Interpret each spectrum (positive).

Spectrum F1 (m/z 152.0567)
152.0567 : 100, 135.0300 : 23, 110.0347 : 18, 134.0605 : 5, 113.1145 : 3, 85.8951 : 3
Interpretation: The ion is C5H6N5O+. Confidence 1.00. RT = 3.2 min.
Peak assignments: m/z 110.0347 C4H4N3O+ (CH2N2 lost); m/z 135.0300 C5H3N4O+ (NH3 lost); m/z 152.0567 C5H6N5O+ precursor

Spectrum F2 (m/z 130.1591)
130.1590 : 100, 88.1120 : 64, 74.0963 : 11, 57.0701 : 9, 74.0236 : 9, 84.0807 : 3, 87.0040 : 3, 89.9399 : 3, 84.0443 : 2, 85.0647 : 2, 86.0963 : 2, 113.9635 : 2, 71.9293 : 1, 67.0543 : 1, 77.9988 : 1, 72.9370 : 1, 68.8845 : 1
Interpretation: The ion is C8H20N+. Confidence 1.00. RT = 3.6 min.
Peak assignments: m/z 57.0701 C4H9+ (C4H11N lost); m/z 74.0963 C4H12N+ (C4H8 lost); m/z 88.1120 C5H14N+ (C3H6 lost); m/z 130.1590 C8H20N+ precursor

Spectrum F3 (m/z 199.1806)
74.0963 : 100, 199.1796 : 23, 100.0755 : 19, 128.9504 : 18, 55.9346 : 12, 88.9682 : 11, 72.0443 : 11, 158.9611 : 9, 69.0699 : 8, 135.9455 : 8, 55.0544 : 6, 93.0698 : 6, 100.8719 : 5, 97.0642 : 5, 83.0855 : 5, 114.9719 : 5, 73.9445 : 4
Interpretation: C11H23N2O+; most likely C11H22N2O as [M+H]+. No structure assigned. Class: Organic carbonic acids and derivatives. Confidence 0.91. RT = 3.8 min.
Peak assignments: m/z 55.0544 C4H7+; m/z 69.0699 C5H9+; m/z 72.0443 C3H6NO+; m/z 74.0963 C4H12N+; m/z 83.0855 C6H11+; m/z 93.0698 C7H9+; m/z 97.0642 C6H9O+; m/z 100.0755 C5H10NO+ (C6H13N lost); m/z 199.1796 C11H23N2O+ precursor
Structure candidates for C11H22N2O [M+H]+, most likely first: 3-cyclohexyl-1,1-diethylurea, CCN(CC)C(=O)NC1CCCCC1: 20%; none of these: 80%

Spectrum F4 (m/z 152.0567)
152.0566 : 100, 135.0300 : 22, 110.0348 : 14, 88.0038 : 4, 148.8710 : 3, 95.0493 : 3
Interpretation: The ion is C5H6N5O+. Confidence 1.00. RT = 3.6 min.
Peak assignments: m/z 110.0348 C4H4N3O+ (CH2N2 lost); m/z 135.0300 C5H3N4O+ (NH3 lost); m/z 152.0566 C5H6N5O+ precursor

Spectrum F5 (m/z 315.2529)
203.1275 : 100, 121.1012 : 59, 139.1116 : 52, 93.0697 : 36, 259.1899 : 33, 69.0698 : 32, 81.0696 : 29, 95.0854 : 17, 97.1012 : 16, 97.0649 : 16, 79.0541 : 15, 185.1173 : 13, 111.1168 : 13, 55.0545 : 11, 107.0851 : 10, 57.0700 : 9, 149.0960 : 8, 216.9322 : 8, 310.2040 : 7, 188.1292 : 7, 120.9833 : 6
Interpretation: Putatively Dibutyl sebacate (C18H34O4, [M+H]+): CCCCOC(=O)CCCCCCCCC(=O)OCCCC Regioisomers cannot be ruled out by MS2. RT = 3.5 min.
Peak assignments: m/z 55.0545 C4H7+; m/z 57.0700 C4H9+ (piece *CCCC); m/z 69.0698 C5H9+; m/z 79.0541 C6H7+; m/z 81.0696 C6H9+; m/z 93.0697 C7H9+; m/z 95.0854 C7H11+; m/z 97.0649 C6H9O+; m/z 97.1012 C7H13+; m/z 107.0851 C8H11+; m/z 111.1168 C8H15+; m/z 121.1012 C9H13+; m/z 139.1116 C9H15O+; m/z 149.0960 C10H13O+; m/z 185.1173 C10H17O3+; m/z 203.1275 C10H19O4+; m/z 259.1899 C14H27O4+ (piece *OC(=O)CCCCCCCCC(=O)OCCCC)

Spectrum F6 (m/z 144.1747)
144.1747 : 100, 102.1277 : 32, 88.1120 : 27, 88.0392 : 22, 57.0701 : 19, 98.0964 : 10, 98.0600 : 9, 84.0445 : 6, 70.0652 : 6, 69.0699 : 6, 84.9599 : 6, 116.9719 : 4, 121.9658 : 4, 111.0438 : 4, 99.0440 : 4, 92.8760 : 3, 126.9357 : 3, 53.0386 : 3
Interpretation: C9H22N+; most likely C9H21N as [M+H]+. No structure assigned. Confidence 0.93. RT = 3.4 min.
Peak assignments: m/z 57.0701 C4H9+ (C5H13N lost); m/z 69.0699 C5H9+ (C4H13N lost); m/z 88.1120 C5H14N+ (C4H8 lost); m/z 102.1277 C6H16N+ (C3H6 lost); m/z 144.1747 C9H22N+ precursor
Structure candidates for C9H21N [M+H]+, most likely first: Tripropylamine, CCCN(CCC)CCC: 35%; nonan-1-amine, CCCCCCCCCN: 4%; none of these: 61%

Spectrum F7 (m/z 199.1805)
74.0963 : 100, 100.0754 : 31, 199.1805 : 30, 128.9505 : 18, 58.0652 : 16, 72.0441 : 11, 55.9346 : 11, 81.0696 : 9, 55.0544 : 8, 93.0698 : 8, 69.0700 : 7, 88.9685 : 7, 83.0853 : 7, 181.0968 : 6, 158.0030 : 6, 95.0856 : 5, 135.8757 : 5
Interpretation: C11H23N2O+; most likely C11H22N2O as [M+H]+. No structure assigned. Confidence 0.91. RT = 3.4 min.
Peak assignments: m/z 55.0544 C4H7+; m/z 58.0652 C3H8N+; m/z 69.0700 C5H9+; m/z 72.0441 C3H6NO+; m/z 74.0963 C4H12N+; m/z 81.0696 C6H9+; m/z 83.0853 C6H11+; m/z 93.0698 C7H9+; m/z 95.0856 C7H11+; m/z 100.0754 C5H10NO+ (C6H13N lost); m/z 199.1805 C11H23N2O+ precursor
Structure candidates for C11H22N2O [M+H]+, most likely first: 3-cyclohexyl-1,1-diethylurea, CCN(CC)C(=O)NC1CCCCC1: 20%; none of these: 80%

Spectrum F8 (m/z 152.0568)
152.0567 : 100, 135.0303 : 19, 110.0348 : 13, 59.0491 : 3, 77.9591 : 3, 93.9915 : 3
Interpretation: The ion is C5H6N5O+. Confidence 1.00. RT = 3.3 min.
Peak assignments: m/z 110.0348 C4H4N3O+ (CH2N2 lost); m/z 135.0303 C5H3N4O+ (NH3 lost); m/z 152.0567 C5H6N5O+ precursor

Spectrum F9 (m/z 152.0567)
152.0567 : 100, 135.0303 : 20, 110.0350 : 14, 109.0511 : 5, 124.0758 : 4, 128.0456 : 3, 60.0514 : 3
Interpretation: The ion is C5H6N5O+. Confidence 1.00. RT = 3.4 min.
Peak assignments: m/z 109.0511 C4H5N4+ (HNCO lost); m/z 110.0350 C4H4N3O+ (CH2N2 lost); m/z 135.0303 C5H3N4O+ (NH3 lost); m/z 152.0567 C5H6N5O+ precursor

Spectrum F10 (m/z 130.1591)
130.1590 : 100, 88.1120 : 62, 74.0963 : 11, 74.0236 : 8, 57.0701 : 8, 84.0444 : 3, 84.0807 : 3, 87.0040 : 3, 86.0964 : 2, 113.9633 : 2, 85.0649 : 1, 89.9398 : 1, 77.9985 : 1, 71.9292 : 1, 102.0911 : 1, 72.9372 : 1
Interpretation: The ion is C8H20N+. Class: Organonitrogen compounds. Confidence 1.00. RT = 3.6 min.
Peak assignments: m/z 57.0701 C4H9+ (C4H11N lost); m/z 74.0963 C4H12N+ (C4H8 lost); m/z 88.1120 C5H14N+ (C3H6 lost); m/z 130.1590 C8H20N+ precursor

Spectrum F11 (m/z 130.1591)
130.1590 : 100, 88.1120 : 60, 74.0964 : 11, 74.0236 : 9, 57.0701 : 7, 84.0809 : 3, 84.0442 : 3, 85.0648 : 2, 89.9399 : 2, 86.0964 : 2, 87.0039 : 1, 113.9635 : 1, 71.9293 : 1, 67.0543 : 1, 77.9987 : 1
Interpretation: The ion is C8H20N+. Confidence 1.00. RT = 3.4 min.
Peak assignments: m/z 57.0701 C4H9+ (C4H11N lost); m/z 74.0964 C4H12N+ (C4H8 lost); m/z 88.1120 C5H14N+ (C3H6 lost); m/z 130.1590 C8H20N+ precursor

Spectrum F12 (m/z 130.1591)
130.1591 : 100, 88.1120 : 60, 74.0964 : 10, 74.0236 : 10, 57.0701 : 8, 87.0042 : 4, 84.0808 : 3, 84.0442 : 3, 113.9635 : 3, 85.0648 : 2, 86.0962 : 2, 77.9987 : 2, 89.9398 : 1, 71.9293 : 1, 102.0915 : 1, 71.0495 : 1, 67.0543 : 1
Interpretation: The ion is C8H20N+. Confidence 1.00. RT = 3.5 min.
Peak assignments: m/z 57.0701 C4H9+ (C4H11N lost); m/z 74.0964 C4H12N+ (C4H8 lost); m/z 88.1120 C5H14N+ (C3H6 lost); m/z 130.1591 C8H20N+ precursor

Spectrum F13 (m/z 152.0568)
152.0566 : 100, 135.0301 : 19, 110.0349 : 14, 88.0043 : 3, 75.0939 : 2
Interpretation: The ion is C5H6N5O+. Confidence 1.00. RT = 3.6 min.
Peak assignments: m/z 110.0349 C4H4N3O+ (CH2N2 lost); m/z 135.0301 C5H3N4O+ (NH3 lost); m/z 152.0566 C5H6N5O+ precursor

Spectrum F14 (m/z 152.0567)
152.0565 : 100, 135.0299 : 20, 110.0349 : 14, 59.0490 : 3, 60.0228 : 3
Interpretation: The ion is C5H6N5O+. Confidence 1.00. RT = 3.4 min.
Peak assignments: m/z 110.0349 C4H4N3O+ (CH2N2 lost); m/z 135.0299 C5H3N4O+ (NH3 lost); m/z 152.0565 C5H6N5O+ precursor

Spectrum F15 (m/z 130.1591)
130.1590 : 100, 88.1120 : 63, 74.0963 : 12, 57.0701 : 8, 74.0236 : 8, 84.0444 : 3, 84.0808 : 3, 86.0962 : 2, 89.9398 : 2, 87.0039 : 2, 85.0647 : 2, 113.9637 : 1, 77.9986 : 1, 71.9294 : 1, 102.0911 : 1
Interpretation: The ion is C8H20N+. Class: Organonitrogen compounds. Confidence 1.00. RT = 3.3 min.
Peak assignments: m/z 57.0701 C4H9+ (C4H11N lost); m/z 74.0963 C4H12N+ (C4H8 lost); m/z 88.1120 C5H14N+ (C3H6 lost); m/z 130.1590 C8H20N+ precursor

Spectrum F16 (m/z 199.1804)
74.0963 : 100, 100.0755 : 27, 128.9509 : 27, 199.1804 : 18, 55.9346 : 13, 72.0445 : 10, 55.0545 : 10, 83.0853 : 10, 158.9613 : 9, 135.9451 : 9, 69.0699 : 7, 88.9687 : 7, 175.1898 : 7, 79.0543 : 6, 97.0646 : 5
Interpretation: C11H23N2O+; most likely C11H22N2O as [M+H]+. No structure assigned. Confidence 0.92. RT = 3.2 min.
Peak assignments: m/z 55.0545 C4H7+; m/z 69.0699 C5H9+; m/z 72.0445 C3H6NO+; m/z 74.0963 C4H12N+; m/z 79.0543 C6H7+; m/z 83.0853 C6H11+; m/z 97.0646 C6H9O+; m/z 100.0755 C5H10NO+ (C6H13N lost); m/z 199.1804 C11H23N2O+ precursor
Structure candidates for C11H22N2O [M+H]+, most likely first: 3-cyclohexyl-1,1-diethylurea, CCN(CC)C(=O)NC1CCCCC1: 20%; none of these: 80%

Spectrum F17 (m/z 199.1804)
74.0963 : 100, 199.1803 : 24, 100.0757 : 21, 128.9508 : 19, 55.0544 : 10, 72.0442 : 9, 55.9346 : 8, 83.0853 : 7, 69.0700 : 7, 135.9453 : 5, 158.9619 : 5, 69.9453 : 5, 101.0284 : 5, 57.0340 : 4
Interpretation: C11H23N2O+; most likely C11H22N2O as [M+H]+. No structure assigned. Class: Organic carbonic acids and derivatives. Confidence 0.93. RT = 3.3 min.
Peak assignments: m/z 55.0544 C4H7+; m/z 57.0340 C3H5O+; m/z 69.0700 C5H9+; m/z 72.0442 C3H6NO+; m/z 74.0963 C4H12N+; m/z 83.0853 C6H11+; m/z 100.0757 C5H10NO+ (C6H13N lost); m/z 199.1803 C11H23N2O+ precursor
Structure candidates for C11H22N2O [M+H]+, most likely first: 3-cyclohexyl-1,1-diethylurea, CCN(CC)C(=O)NC1CCCCC1: 20%; none of these: 80%

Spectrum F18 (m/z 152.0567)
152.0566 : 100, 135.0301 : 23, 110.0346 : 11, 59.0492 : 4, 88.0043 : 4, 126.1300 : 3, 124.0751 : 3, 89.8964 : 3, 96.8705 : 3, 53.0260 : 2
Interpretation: The ion is C5H6N5O+. Confidence 1.00. RT = 3.5 min.
Peak assignments: m/z 110.0346 C4H4N3O+ (CH2N2 lost); m/z 135.0301 C5H3N4O+ (NH3 lost); m/z 152.0566 C5H6N5O+ precursor

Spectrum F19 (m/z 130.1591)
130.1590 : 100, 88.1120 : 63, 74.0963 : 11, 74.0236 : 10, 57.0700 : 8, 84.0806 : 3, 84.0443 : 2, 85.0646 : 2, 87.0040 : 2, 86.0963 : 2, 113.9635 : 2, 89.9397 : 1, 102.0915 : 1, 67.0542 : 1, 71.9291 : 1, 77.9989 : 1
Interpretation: The ion is C8H20N+. Class: Organonitrogen compounds. Confidence 1.00. RT = 3.4 min.
Peak assignments: m/z 57.0700 C4H9+ (C4H11N lost); m/z 74.0963 C4H12N+ (C4H8 lost); m/z 88.1120 C5H14N+ (C3H6 lost); m/z 130.1590 C8H20N+ precursor

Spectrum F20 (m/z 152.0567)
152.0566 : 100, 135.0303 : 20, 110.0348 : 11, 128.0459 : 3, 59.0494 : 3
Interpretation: The ion is C5H6N5O+. Confidence 1.00. RT = 3.2 min.
Peak assignments: m/z 110.0348 C4H4N3O+ (CH2N2 lost); m/z 135.0303 C5H3N4O+ (NH3 lost); m/z 152.0566 C5H6N5O+ precursor

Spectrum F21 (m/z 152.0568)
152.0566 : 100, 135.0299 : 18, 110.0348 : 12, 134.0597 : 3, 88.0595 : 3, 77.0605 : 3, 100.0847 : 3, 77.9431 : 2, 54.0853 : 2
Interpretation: The ion is C5H6N5O+. Confidence 1.00. RT = 3.7 min.
Peak assignments: m/z 110.0348 C4H4N3O+ (CH2N2 lost); m/z 135.0299 C5H3N4O+ (NH3 lost); m/z 152.0566 C5H6N5O+ precursor

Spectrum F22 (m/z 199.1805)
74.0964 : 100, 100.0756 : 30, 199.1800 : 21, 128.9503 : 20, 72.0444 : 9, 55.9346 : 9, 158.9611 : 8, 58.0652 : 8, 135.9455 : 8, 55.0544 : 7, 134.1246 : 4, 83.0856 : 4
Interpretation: C11H23N2O+; most likely C11H22N2O as [M+H]+. No structure assigned. Confidence 0.93. RT = 3.5 min.
Peak assignments: m/z 55.0544 C4H7+; m/z 58.0652 C3H8N+; m/z 72.0444 C3H6NO+; m/z 74.0964 C4H12N+; m/z 100.0756 C5H10NO+ (C6H13N lost); m/z 199.1800 C11H23N2O+ precursor
Structure candidates for C11H22N2O [M+H]+, most likely first: 3-cyclohexyl-1,1-diethylurea, CCN(CC)C(=O)NC1CCCCC1: 20%; none of these: 80%

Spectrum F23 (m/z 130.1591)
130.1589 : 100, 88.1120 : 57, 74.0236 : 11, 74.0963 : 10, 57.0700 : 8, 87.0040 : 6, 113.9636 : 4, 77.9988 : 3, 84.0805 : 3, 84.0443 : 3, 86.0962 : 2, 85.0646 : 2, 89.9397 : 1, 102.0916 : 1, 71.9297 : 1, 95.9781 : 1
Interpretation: The ion is C8H20N+. Confidence 1.00. RT = 3.7 min.
Peak assignments: m/z 57.0700 C4H9+ (C4H11N lost); m/z 74.0963 C4H12N+ (C4H8 lost); m/z 86.0962 C5H12N+ (C3H8 lost); m/z 88.1120 C5H14N+ (C3H6 lost); m/z 130.1589 C8H20N+ precursor

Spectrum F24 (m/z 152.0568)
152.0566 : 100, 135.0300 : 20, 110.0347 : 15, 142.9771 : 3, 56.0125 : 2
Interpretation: The ion is C5H6N5O+. Confidence 1.00. RT = 3.8 min.
Peak assignments: m/z 56.0125 C2H2NO+ (C3H4N4 lost); m/z 110.0347 C4H4N3O+ (CH2N2 lost); m/z 135.0300 C5H3N4O+ (NH3 lost); m/z 152.0566 C5H6N5O+ precursor

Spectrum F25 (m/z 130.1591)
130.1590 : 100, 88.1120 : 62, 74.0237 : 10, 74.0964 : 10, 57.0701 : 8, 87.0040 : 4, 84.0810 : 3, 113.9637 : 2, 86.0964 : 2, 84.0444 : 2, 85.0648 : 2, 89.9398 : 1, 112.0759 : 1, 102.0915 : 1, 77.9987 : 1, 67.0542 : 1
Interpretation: The ion is C8H20N+. Confidence 1.00. RT = 3.7 min.
Peak assignments: m/z 57.0701 C4H9+ (C4H11N lost); m/z 74.0964 C4H12N+ (C4H8 lost); m/z 88.1120 C5H14N+ (C3H6 lost); m/z 130.1590 C8H20N+ precursor

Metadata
Organism or sample type: Mus musculus
Acquired on: Q Exactive
Project: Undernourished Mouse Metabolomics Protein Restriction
